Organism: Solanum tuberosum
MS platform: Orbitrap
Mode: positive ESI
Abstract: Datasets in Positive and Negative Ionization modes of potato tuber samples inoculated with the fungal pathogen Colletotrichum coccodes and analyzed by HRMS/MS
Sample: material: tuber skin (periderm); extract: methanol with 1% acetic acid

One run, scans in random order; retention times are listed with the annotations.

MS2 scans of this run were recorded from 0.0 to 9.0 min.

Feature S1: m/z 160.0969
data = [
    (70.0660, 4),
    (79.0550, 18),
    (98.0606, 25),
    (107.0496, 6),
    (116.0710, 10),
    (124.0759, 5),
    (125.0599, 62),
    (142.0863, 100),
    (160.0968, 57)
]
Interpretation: Ion formula C7H14NO3+; adduct and structure open. (p = 0.99). Retention 0.2 min.
Fragment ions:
- 160.0968: C7H14NO3+ (precursor)
- 142.0863: C7H12NO2+ loss of H2O
- 125.0599: C7H9O2+ loss of H2O + NH3
- 124.0759: C7H10NO+ loss of 2 H2O
- 116.0710: C5H10NO2+ loss of C2H4O
- 107.0496: C7H7O+ loss of 2 H2O + NH3
- 98.0606: C5H8NO+ loss of C2H6O2
- 79.0550: C6H7+ loss of CH7NO3
- 70.0660: C4H8N+ loss of C3H6O3

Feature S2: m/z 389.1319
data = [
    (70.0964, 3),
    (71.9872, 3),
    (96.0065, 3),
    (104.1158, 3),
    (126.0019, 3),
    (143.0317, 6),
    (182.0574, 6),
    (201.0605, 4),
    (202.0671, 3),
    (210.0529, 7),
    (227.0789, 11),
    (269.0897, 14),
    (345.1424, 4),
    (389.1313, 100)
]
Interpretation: C17H22N2NaO7+; most likely C17H22N2O7 as [M+Na]+. No structure assigned. (p = 0.96). Retention 0.7 min.
Fragment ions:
- 389.1313: C17H22N2NaO7+ (precursor)
- 345.1424: C16H22N2NaO5+ loss of CO2
- 269.0897: C13H14N2NaO3+
- 227.0789: C11H12N2NaO2+
- 210.0529: C11H9NNaO2+
- 182.0574: C10H9NNaO+
- 143.0317: C4H8NaO4+
- 96.0065: C2H3NNaO2+
Chance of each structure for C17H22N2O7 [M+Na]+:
- O=CC(NC(Cc1c[nH]c2ccccc12)C(=O)O)C(O)C(O)C(O)CO (in silico), p=0.20
- O=C(O)C(Cc1c[nH]c2ccccc12)NCC(=O)C(O)C(O)C(O)CO, p=0.07
- something else, p=0.73

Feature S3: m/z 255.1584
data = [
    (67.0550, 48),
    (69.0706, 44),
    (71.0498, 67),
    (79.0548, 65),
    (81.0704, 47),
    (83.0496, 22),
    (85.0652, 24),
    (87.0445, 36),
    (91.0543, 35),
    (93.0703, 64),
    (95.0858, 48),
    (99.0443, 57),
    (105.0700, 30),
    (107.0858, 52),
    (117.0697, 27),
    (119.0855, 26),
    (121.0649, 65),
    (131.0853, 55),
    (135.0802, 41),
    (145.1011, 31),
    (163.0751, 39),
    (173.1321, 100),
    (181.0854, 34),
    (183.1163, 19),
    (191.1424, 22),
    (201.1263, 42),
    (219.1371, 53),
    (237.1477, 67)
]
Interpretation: Ion formula C14H23O4+; adduct and structure open. (p = 0.99). Retention 1.0 min.
Fragment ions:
- 183.1163: C14H15+ loss of H8O4
- 181.0854: C10H13O3+ loss of C4H10O
- 173.1321: C13H17+ loss of CH6O4
- 145.1011: C11H13+
- 135.0802: C9H11O+
- 131.0853: C10H11+
- 121.0649: C8H9O+
- 119.0855: C9H11+
- 117.0697: C9H9+
- 107.0858: C8H11+
- 105.0700: C8H9+
- 99.0443: C5H7O2+
- 95.0858: C7H11+
- 93.0703: C7H9+
- 91.0543: C7H7+
- 87.0445: C4H7O2+
- 85.0652: C5H9O+
- 83.0496: C5H7O+
- 81.0704: C6H9+
- 79.0548: C6H7+
- 71.0498: C4H7O+
- 69.0706: C5H9+
- 67.0550: C5H7+

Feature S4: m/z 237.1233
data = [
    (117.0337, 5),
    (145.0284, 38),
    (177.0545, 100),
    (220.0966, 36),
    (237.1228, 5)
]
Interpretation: C12H17N2O3+; most likely C12H16N2O3 as [M+H]+. No structure assigned. Likely class: Cinnamic acids and derivatives. (p = 0.98). Retention 0.7 min.
Fragment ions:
- 237.1228: C12H17N2O3+ (precursor)
- 220.0966: C12H14NO3+ loss of NH3
- 177.0545: C10H9O3+ loss of C2H8N2
- 145.0284: C9H5O2+ loss of C3H12N2O
- 117.0337: C8H5O+
Chance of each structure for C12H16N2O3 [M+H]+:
- COc1cc(C=CC(=O)NCCN)ccc1O (in silico), p=0.18
- something else, p=0.82

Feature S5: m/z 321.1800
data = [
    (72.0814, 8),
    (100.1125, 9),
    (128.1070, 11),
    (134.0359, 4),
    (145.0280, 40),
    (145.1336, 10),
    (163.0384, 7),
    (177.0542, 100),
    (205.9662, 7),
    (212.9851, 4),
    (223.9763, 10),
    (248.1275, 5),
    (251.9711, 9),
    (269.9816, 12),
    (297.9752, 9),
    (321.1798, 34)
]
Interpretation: C17H25N2O4+; most likely C17H24N2O4 as [M+H]+. No structure assigned. Likely class: Cinnamic acids and derivatives. (p = 0.94). Retention 1.0 min.
Fragment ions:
- 321.1798: C17H25N2O4+ (precursor)
- 177.0542: C10H9O3+
- 163.0384: C9H7O3+
- 145.1336: C7H17N2O+
- 145.0280: C9H5O2+
- 128.1070: C7H14NO+
- 100.1125: C6H14N+
- 72.0814: C4H10N+
Chance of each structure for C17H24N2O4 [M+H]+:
- CCC(=O)NCCCCNC(=O)C=Cc1ccc(O)c(OC)c1 (in silico), p=0.16
- COc1cc(C=CC(=O)NCCCCCNC(C)=O)ccc1O (in silico), p=0.05
- something else, p=0.79

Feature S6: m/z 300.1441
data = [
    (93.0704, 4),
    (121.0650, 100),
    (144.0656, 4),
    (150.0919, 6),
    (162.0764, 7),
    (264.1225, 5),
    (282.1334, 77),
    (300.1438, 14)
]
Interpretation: C14H22NO6+; most likely C14H21NO6 as [M+H]+. No structure assigned. (p = 0.99). Retention 0.3 min.
Fragment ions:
- 300.1438: C14H22NO6+ (precursor)
- 282.1334: C14H20NO5+ loss of H2O
- 264.1225: C14H18NO4+ loss of 2 H2O
- 162.0764: C6H12NO4+
- 150.0919: C9H12NO+
- 144.0656: C6H10NO3+
- 121.0650: C8H9O+
- 93.0704: C7H9+
Chance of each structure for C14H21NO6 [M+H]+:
- Oc1ccc(CCNCC2(O)OCC(O)C(O)C2O)cc1 (in silico), p=0.06
- OCC1OC(O)(CNCCc2ccc(O)cc2)C(O)C1O (in silico), p=0.05
- something else, p=0.89

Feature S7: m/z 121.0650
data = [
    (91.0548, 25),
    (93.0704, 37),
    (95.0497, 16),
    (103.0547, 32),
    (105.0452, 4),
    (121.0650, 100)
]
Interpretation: Ion formula C8H9O+; adduct and structure open. (p = 1.00). Retention 0.3 min.
Fragment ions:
- 121.0650: C8H9O+ (precursor)
- 103.0547: C8H7+ loss of H2O
- 95.0497: C6H7O+ loss of C2H2
- 93.0704: C7H9+ loss of CO
- 91.0548: C7H7+ loss of CH2O

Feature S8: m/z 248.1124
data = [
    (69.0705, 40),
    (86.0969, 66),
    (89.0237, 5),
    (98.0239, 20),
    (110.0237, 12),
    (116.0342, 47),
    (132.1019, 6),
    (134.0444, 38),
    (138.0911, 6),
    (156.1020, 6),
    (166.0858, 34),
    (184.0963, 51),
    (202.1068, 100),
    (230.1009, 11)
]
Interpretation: C10H18NO6+; most likely C10H17NO6 as [M+H]+. No structure assigned. Likely class: Carboxylic acids and derivatives. (p = 1.00). Retention 1.2 min.
Fragment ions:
- 202.1068: C9H16NO4+ loss of CH2O2
- 184.0963: C9H14NO3+ loss of CH2O2 + H2O
- 166.0858: C9H12NO2+ loss of CH6O4
- 156.1020: C8H14NO2+ loss of C2H4O4
- 138.0911: C8H12NO+
- 134.0444: C4H8NO4+
- 132.1019: C6H14NO2+
- 116.0342: C4H6NO3+
- 110.0237: C5H4NO2+
- 98.0239: C4H4NO2+
- 89.0237: C3H5O3+
- 86.0969: C5H12N+
- 69.0705: C5H9+
Chance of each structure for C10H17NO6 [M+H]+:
- CCC(C)C(NC(=O)C(O)CC(=O)O)C(=O)O (in silico), p=0.16
- CCC(C)C(NC(=O)CC(O)C(=O)O)C(=O)O, p=0.05
- something else, p=0.79

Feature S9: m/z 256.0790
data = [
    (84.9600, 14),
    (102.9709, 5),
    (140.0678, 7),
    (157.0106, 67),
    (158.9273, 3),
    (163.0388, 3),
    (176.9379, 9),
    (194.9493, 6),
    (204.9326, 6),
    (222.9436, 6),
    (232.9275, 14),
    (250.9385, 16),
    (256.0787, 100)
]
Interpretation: C9H15NNaO6+; most likely C9H15NO6 as [M+Na]+. No structure assigned. Likely class: Carboxylic acids and derivatives. (p = 0.96). Retention 0.8 min.
Fragment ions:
- 256.0787: C9H15NNaO6+ (precursor)
- 163.0388: C9H7O3+ loss of H8NNaO3
- 157.0106: C4H6NaO5+ loss of C5H9NO
- 140.0678: C5H11NNaO2+
Chance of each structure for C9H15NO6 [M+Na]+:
- CC(C)C(NC(=O)C(O)CC(=O)O)C(=O)O, p=0.46
- 2-(2-amino-3-methylbutanoyl)oxybutanedioic acid, CC(C)C(N)C(=O)OC(CC(=O)O)C(=O)O, p=0.08
- CC(C)C(NC(=O)CC(O)C(=O)O)C(=O)O, p=0.06
- 2-[[2-(carboxymethoxy)acetyl]amino]-3-methylbutanoic acid, CC(C)C(NC(=O)COCC(=O)O)C(=O)O (in silico), p=0.06
- something else, p=0.34

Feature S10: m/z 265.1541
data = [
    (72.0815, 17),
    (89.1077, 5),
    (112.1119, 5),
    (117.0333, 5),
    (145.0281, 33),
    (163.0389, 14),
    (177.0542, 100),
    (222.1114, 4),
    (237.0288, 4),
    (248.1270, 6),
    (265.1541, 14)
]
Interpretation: Neutral formula C14H20N2O3 ([M+H]+); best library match Feruloylputrescine, SMILES COc1cc(C=CC(=O)NCCCCN)ccc1O. Retention 1.1 min.
Fragment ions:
- 265.1541: C14H21N2O3+ (precursor)
- 177.0542: C10H9O3+ feruloyl acylium
- 145.0281: C9H5O2+
- 117.0333: C8H5O+
- 89.1077: C4H13N2+ (piece *NCCCCN)
- 72.0815: C4H10N+ (piece *CCCCN)

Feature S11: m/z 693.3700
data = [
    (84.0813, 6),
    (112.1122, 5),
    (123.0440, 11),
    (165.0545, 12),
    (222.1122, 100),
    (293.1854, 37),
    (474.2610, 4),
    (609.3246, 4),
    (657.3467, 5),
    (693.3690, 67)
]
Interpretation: C34H53N4O11+; most likely C34H52N4O11 as [M+H]+. No structure assigned. (p = 0.99). Retention 0.7 min.
Fragment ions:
- 693.3690: C34H53N4O11+ (precursor)
- 474.2610: C25H36N3O6+
- 293.1854: C16H25N2O3+
- 222.1122: C12H16NO3+
- 165.0545: C9H9O3+
- 123.0440: C7H7O2+
- 112.1122: C7H14N+
- 84.0813: C5H10N+

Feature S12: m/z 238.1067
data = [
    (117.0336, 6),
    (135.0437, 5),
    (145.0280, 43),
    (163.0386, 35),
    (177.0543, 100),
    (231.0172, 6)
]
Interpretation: Ion formula C12H16NO4+; adduct and structure open. (p = 1.00). Retention 1.0 min.
Fragment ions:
- 177.0543: C10H9O3+ loss of C2H7NO
- 163.0386: C9H7O3+ loss of C3H9NO
- 145.0280: C9H5O2+ loss of C3H11NO2
- 135.0437: C8H7O2+
- 117.0336: C8H5O+

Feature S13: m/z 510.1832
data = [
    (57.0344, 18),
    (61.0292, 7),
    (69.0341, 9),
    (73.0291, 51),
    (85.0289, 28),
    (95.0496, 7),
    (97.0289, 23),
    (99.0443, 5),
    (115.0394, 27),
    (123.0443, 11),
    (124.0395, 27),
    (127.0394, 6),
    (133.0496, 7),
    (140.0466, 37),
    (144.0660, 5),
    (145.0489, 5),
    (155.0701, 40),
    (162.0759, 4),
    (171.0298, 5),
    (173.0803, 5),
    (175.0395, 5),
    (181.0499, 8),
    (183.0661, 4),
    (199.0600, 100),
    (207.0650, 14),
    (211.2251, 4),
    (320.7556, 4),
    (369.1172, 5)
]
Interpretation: Ion formula C20H32NO14+; adduct and structure open. Likely class: Tannins. (p = 1.00). Retention 0.7 min.
Fragment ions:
- 369.1172: C17H21O9+
- 207.0650: C11H11O4+
- 199.0600: C9H11O5+
- 183.0661: C9H11O4+
- 181.0499: C9H9O4+
- 175.0395: C10H7O3+
- 173.0803: C8H13O4+
- 171.0298: C7H7O5+
- 162.0759: C6H12NO4+
- 155.0701: C8H11O3+
- 145.0489: C6H9O4+
- 140.0466: C7H8O3+•
- 133.0496: C5H9O4+
- 127.0394: C6H7O3+
- 123.0443: C7H7O2+
- 115.0394: C5H7O3+
- 99.0443: C5H7O2+
- 97.0289: C5H5O2+
- 95.0496: C6H7O+
- 85.0289: C4H5O2+
- 73.0291: C3H5O2+
- 69.0341: C4H5O+
- 61.0292: C2H5O2+
- 57.0344: C3H5O+

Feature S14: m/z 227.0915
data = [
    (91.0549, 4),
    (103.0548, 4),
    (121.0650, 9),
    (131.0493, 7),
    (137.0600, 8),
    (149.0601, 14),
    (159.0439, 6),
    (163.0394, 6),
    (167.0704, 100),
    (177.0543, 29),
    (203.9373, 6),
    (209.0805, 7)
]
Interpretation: Ion formula C11H15O5+; adduct and structure open. (p = 1.00). Retention 0.4 min.
Fragment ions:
- 209.0805: C11H13O4+ loss of H2O
- 177.0543: C10H9O3+ loss of CH6O2
- 167.0704: C9H11O3+ loss of C2H4O2
- 163.0394: C9H7O3+ loss of C2H8O2
- 159.0439: C10H7O2+ loss of CH8O3
- 149.0601: C9H9O2+ loss of C2H6O3
- 137.0600: C8H9O2+ loss of C3H6O3
- 131.0493: C9H7O+ loss of C2H8O4
- 121.0650: C8H9O+
- 103.0548: C8H7+
- 91.0549: C7H7+

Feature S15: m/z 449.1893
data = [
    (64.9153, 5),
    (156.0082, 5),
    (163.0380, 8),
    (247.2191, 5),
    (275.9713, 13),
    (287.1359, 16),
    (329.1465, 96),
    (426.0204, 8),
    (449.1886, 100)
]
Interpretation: C20H30N2NaO8+; most likely C20H30N2O8 as [M+Na]+. No structure assigned. This ion alone may not settle the call. (p = 0.91). Retention 0.8 min.
Fragment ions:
- 449.1886: C20H30N2NaO8+ (precursor)
- 329.1465: C16H22N2NaO4+
- 287.1359: C13H21NO6+•

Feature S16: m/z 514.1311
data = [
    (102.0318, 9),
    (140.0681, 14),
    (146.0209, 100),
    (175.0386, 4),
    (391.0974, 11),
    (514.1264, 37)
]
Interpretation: C23H25NNaO11+; most likely C23H25NO11 as [M+Na]+. No structure assigned. Likely class: Cinnamic acids and derivatives. This ion alone may not settle the call. (p = 0.91). Retention 1.1 min.
Fragment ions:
- 175.0386: C10H7O3+
- 146.0209: C6H5NNaO2+
- 140.0681: C5H11NNaO2+
- 102.0318: C5H5NNa+

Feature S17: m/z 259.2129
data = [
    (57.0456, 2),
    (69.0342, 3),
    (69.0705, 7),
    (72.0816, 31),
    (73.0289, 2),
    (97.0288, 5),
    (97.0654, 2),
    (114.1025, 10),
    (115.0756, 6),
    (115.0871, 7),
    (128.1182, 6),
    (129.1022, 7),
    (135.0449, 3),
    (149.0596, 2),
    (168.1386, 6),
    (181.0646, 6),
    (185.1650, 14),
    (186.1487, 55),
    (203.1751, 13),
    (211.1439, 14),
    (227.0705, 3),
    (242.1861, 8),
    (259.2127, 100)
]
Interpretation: C12H27N4O2+; most likely C12H26N4O2 as [M+H]+. No structure assigned. (p = 0.76). Retention 0.6 min.
Fragment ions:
- 259.2127: C12H27N4O2+ (precursor)
- 242.1861: C12H24N3O2+ loss of NH3
- 203.1751: C10H23N2O2+ loss of C2H4N2
- 186.1487: C10H20NO2+ loss of C2H7N3
- 185.1650: C10H21N2O+ loss of C2H6N2O
- 168.1386: C10H18NO+ loss of C2H9N3O
- 135.0449: C8H7O2+
- 129.1022: C6H13N2O+
- 128.1182: C6H14N3+
- 115.0871: C5H11N2O+
- 115.0756: C6H11O2+
- 114.1025: C5H12N3+
- 97.0654: C6H9O+
- 97.0288: C5H5O2+
- 73.0289: C3H5O2+
- 72.0816: C4H10N+
- 69.0705: C5H9+
- 69.0342: C4H5O+
- 57.0456: C2H5N2+

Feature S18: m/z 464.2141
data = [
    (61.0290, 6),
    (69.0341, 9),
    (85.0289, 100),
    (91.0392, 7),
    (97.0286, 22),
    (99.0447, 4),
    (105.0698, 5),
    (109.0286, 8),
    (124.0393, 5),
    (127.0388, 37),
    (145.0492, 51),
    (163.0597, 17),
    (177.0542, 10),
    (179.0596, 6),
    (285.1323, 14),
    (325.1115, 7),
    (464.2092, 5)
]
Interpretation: C20H34NO11+; most likely C20H30O11 as [M+NH4]+. No structure assigned. Likely class: Organooxygen compounds. (p = 0.98). Retention 1.1 min.
Fragment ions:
- 464.2092: C20H34NO11+ (precursor)
- 177.0542: C10H9O3+
- 163.0597: C6H11O5+
- 145.0492: C6H9O4+
- 127.0388: C6H7O3+
- 109.0286: C6H5O2+
- 105.0698: C8H9+
- 99.0447: C5H7O2+
- 97.0286: C5H5O2+
- 91.0392: C3H7O3+
- 85.0289: C4H5O2+
- 69.0341: C4H5O+
- 61.0290: C2H5O2+
Chance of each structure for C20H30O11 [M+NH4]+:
- OCC1OC(OCC2OC(OCCc3ccccc3)C(O)C(O)C2O)C(O)C(O)C1O, p=0.13
- Phenethyl sophoroside, OCC1OC(OC2C(OCCc3ccccc3)OC(CO)C(O)C2O)C(O)C(O)C1O, p=0.07
- something else, p=0.80

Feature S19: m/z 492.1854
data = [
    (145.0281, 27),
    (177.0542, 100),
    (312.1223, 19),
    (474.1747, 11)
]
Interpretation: C24H30NO10+; most likely C24H29NO10 as [M+H]+. No structure assigned. (p = 0.98). Retention 1.1 min.
Fragment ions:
- 312.1223: C18H18NO4+
- 177.0542: C10H9O3+
- 145.0281: C9H5O2+

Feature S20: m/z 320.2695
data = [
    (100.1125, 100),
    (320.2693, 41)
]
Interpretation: Ion formula probably C19H34N3O+. (p = 0.67). Retention 0.8 min.
Fragment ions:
- 320.2693: C19H34N3O+ (precursor)
- 100.1125: C6H14N+
Chance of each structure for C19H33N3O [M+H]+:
- N,N-bis[2-(diethylamino)ethyl]benzamide, CCN(CC)CCN(CCN(CC)CC)C(=O)c1ccccc1, p=0.09
- CN(C)CCCCN(CCCCN(C)C)C(=O)c1ccccc1 (in silico), p=0.03
- something else, p=0.88
